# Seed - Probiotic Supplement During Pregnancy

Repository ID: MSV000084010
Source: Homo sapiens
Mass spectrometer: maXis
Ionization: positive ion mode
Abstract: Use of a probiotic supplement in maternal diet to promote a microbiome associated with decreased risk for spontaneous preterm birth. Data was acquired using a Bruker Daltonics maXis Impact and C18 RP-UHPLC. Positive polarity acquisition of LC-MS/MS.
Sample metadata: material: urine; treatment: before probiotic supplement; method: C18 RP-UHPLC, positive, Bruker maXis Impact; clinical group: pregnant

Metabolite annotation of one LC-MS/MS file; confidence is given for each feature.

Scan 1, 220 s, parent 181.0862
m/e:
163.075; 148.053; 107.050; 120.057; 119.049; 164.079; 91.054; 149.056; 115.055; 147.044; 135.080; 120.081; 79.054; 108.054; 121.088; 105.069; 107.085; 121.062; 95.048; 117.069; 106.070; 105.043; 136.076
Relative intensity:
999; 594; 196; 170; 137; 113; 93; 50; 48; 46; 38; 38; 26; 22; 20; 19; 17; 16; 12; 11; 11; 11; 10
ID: Likely formula C10H12O3 ([M+H]+, ion C10H13O3+).
Possible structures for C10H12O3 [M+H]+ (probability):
15% 2-hydroxy-4-propan-2-ylbenzoic acid, CC(C)c1ccc(C(=O)O)c(O)c1
85% not listed

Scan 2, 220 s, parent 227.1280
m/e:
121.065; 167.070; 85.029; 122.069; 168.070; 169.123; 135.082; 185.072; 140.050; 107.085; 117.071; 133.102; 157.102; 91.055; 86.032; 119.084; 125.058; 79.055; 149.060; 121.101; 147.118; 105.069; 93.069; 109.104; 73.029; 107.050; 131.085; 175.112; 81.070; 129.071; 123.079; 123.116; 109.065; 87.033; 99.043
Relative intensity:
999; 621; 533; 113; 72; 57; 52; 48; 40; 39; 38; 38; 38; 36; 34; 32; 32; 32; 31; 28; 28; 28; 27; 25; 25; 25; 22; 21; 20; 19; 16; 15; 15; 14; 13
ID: Ion formula C12H19O4+; adduct and structure open. May be an in-source fragment.

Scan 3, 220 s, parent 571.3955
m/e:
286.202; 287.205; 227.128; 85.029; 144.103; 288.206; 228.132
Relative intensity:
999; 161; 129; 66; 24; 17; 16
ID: Ion formula C30H55N2O8+; adduct and structure open. Class: Fatty Acyls.

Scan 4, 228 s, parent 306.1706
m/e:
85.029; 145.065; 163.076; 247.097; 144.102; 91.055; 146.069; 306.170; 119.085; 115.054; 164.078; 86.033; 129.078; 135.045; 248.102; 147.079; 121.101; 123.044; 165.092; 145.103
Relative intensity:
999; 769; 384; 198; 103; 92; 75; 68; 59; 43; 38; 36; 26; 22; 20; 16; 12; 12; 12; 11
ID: Ion formula C17H24NO4+; adduct and structure open.

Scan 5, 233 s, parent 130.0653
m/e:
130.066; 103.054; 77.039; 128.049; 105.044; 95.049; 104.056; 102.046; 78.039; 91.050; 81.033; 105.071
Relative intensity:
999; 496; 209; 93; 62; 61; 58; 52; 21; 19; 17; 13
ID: C9H7N, seen as [M+H]+. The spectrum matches Quinoline, c1ccc2ncccc2c1 (MSI level 2). The isomer Isoquinoline (c1ccc2cnccc2c1) fits about as well.
